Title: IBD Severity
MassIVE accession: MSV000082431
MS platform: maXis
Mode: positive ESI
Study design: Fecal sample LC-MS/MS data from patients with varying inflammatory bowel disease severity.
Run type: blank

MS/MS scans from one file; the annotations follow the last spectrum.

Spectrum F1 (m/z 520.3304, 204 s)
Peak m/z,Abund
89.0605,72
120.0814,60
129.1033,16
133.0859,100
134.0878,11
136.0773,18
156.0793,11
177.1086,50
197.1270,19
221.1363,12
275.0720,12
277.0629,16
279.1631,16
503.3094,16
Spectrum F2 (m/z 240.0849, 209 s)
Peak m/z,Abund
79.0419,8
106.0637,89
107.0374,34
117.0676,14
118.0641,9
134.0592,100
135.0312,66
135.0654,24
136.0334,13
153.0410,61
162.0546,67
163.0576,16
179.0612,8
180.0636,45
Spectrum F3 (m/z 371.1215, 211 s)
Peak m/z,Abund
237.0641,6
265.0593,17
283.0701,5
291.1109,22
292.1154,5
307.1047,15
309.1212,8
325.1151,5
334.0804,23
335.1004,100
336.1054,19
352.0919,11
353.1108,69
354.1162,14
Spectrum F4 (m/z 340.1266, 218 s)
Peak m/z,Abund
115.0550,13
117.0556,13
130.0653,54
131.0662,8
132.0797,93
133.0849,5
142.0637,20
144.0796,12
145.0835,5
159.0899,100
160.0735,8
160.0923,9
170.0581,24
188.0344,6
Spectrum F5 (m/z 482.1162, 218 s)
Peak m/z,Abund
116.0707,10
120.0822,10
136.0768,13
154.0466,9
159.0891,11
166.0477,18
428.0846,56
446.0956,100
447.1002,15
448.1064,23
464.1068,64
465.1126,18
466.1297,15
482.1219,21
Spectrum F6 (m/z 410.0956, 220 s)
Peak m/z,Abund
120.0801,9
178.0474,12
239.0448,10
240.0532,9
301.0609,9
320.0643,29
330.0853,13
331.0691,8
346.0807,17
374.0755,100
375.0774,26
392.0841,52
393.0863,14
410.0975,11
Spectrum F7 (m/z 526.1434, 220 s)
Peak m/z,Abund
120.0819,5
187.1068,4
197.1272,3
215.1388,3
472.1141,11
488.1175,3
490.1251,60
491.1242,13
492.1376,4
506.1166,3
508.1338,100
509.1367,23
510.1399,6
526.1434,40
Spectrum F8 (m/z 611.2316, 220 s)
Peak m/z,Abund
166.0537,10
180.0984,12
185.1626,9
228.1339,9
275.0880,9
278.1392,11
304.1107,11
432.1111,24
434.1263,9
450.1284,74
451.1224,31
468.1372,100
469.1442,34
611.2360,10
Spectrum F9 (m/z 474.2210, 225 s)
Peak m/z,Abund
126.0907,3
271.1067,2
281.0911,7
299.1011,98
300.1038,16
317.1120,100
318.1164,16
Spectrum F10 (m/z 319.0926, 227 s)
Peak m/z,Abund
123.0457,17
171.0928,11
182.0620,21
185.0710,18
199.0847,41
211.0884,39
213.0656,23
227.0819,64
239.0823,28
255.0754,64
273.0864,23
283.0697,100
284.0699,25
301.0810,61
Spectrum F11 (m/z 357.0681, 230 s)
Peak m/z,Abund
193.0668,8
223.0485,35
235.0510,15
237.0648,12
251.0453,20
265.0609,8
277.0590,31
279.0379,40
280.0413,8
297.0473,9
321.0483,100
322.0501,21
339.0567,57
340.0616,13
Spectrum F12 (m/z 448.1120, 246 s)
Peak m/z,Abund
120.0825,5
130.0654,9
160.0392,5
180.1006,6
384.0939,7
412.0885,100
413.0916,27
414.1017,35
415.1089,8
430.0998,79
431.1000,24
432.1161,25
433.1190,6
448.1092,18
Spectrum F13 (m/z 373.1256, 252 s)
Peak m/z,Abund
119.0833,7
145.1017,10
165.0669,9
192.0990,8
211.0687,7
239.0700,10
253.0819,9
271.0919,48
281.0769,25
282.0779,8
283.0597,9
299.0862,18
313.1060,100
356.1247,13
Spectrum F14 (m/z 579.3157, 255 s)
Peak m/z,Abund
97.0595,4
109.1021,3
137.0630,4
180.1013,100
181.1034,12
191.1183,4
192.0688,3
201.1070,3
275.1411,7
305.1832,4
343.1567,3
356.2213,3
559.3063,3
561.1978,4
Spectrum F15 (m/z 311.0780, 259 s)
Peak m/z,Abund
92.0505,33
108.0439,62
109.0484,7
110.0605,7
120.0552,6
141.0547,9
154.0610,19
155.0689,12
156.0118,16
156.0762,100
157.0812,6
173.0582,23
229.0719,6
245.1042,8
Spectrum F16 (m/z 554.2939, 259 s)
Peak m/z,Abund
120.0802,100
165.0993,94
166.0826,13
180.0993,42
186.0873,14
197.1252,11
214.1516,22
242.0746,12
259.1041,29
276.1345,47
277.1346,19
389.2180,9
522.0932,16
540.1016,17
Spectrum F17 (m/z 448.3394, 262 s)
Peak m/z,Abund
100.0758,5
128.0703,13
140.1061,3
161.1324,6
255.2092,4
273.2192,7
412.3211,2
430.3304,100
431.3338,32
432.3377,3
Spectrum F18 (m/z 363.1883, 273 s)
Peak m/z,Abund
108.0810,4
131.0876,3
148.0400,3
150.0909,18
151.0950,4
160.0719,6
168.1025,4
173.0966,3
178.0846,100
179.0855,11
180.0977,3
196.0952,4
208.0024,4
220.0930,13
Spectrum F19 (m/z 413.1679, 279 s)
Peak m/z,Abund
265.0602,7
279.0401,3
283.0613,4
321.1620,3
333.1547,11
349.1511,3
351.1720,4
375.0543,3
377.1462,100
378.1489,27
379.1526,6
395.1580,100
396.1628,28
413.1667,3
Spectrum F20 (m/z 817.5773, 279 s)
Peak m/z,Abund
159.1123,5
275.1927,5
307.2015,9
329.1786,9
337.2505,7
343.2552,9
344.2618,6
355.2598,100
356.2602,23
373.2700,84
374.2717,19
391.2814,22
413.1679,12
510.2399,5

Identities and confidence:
F1 (520.3304): Main product ions: 221.1363 C10H21O5+, 156.0793 C11H10N+, 133.0859 C6H13O3+, 89.0605 C4H9O2+. Composition C22H50NO12+; not identified further. Likely class: Organooxygen compounds. Estimated probability 0.98.
F2 (240.0849): Likely formula C11H13NO5 ([M+H]+, ion C11H14NO5+). Likely class: Carboxylic acids and derivatives.
F3 (371.1215): Composition C19H19N2O6+; not identified further.
F4 (340.1266): Fragment formulas: 170.0581 C11H8NO+, 159.0899 C10H11N2+, 142.0637 C10H8N+, 132.0797 C9H10N+, 130.0653 C9H8N+, 115.0550 C9H7+. Likely formula C18H17N3O4 ([M+H]+, ion C18H18N3O4+). Likely class: Carboxylic acids and derivatives. Estimated probability 0.97.
Candidates for C18H17N3O4 [M+H]+, with the chance of each: NC(Cc1c[nH]c2ccccc12)C(=O)Nc1ccc(O)c(C(=O)O)c1 (in silico) 0.22 | not listed 0.78
F5 (482.1162): No confident match or formula.
F6 (410.0956): Assigned ions: 392.0841 C20H14N3O6+, 374.0755 C20H12N3O5+, 320.0643 C17H10N3O4+. Likely formula C20H15N3O7 ([M+H]+, ion C20H16N3O7+). Estimated probability 0.96.
F7 (526.1434): Main product ions: 508.1338 C24H17F3N7O3+, 491.1242 C24H17F2N6O4+, 490.1251 C24H15F3N7O2+, 472.1141 C24H13F3N7O+. Formula only (level 4): ion C24H19F3N7O4+; adduct uncertain.
F8 (611.2316): Main product ions: 469.1442 C26H23F2O6+, 468.1372 C26H21F3NO4+, 451.1224 C25H18F3N2O3+, 450.1284 C26H19F3NO3+. Level 4: C33H33F3N2O6 | [M+H]+.
F9 (474.2210): Composition C24H32N3O7+; not identified further.
F10 (319.0926): Likely formula C15H14N2O6 ([M+H]+, ion C15H15N2O6+).
F11 (357.0681): Likely formula C17H12N2O7 ([M+H]+, ion C17H13N2O7+).
F12 (448.1120): Formula only (level 4): C16H14FN9O6, [M+H]+.
F13 (373.1256): Composition C20H21O7+; not identified further. Another ion of the same compound would help confirm this.
F14 (579.3157): No confident match or formula.
F15 (311.0780): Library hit: Sulfadimethoxine; C12H14N4O4S; [M+H]+; COc1cc(NS(=O)(=O)c2ccc(N)cc2)nc(OC)n1. The spectrum does not separate it from Sulfadoxine (COc1ncnc(NS(=O)(=O)c2ccc(N)cc2)c1OC). Compound class: Benzenoids > Benzene and substituted derivatives.
F16 (554.2939): Likely formula C29H39N5O6 ([M+H]+, ion C29H40N5O6+). Likely class: Polypeptides.
Candidates for C29H39N5O6 [M+H]+, with the chance of each: CC(C)CC(NC(=O)C(CCC(N)=O)NC(=O)C(N)Cc1ccccc1)C(=O)NC(Cc1ccccc1)C(=O)O (in silico) 0.11 | CCC(C)C(NC(=O)C(CCC(N)=O)NC(=O)C(N)Cc1ccccc1)C(=O)NC(Cc1ccccc1)C(=O)O (in silico) 0.06 | not listed 0.83
F17 (448.3394): Composition C27H46NO4+; not identified further. Likely class: Steroids and steroid derivatives.
F18 (363.1883): Composition C19H27N2O5+; not identified further.
F19 (413.1679): Likely formula C22H24N2O6 ([M+H]+, ion C22H25N2O6+).
F20 (817.5773): Composition C48H81O10+; not identified further. Likely class: Steroids and steroid derivatives.
Candidates for C24H40O5 [2M+H]+, with the chance of each: cholic acid, CC(CCC(=O)O)C1CCC2C3C(O)CC4CC(O)CCC4(C)C3CC(O)C12C 0.30 | not listed 0.70
